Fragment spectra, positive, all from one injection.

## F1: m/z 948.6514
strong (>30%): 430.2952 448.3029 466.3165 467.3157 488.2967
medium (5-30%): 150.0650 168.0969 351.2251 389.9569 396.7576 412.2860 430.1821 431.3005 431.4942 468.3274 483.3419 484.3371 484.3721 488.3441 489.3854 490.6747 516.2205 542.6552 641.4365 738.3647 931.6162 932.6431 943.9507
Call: The ion is C52H90N3O12+. This ion alone may not settle the call. Eluted at 297 s.

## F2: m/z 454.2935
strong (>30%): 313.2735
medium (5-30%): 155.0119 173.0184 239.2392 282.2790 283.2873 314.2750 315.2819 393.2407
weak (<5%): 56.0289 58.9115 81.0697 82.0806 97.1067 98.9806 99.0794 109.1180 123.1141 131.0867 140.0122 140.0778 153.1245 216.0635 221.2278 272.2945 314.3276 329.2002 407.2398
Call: Level 3: LPE 16:0 | C21H44NO7P | [M+H]+. The spectrum gives chain length, not branching or attachment site. Eluted at 404 s.

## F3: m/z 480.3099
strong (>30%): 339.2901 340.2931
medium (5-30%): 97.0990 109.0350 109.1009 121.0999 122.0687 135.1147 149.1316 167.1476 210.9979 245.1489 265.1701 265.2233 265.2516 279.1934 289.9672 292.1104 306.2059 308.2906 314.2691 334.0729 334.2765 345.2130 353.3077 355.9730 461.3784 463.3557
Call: Fragment formulas: 339.2901 C21H39O3+, 314.2691 C18H36NO3+, 109.1009 C8H13+. LPE 18:1, C23H46NO7P, [M+H]+; lysophosphatidylethanolamine by its class-specific fragments. The chain is known only by its carbons and double bonds. Eluted at 408 s.

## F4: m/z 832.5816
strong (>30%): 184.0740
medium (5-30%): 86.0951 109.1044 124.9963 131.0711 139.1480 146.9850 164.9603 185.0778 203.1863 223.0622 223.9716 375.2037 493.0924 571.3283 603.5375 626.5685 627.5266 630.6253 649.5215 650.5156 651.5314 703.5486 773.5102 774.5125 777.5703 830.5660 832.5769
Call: The ion is C46H84NNaO8P+. Likely class: Glycerophospholipids. This ion alone may not settle the call. Eluted at 763 s.

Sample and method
Species named by the depositors: Homo sapiens
Instrument: maXis
Material: fermented food
Food sample: FF13
Study: CF Sputum vs. Food
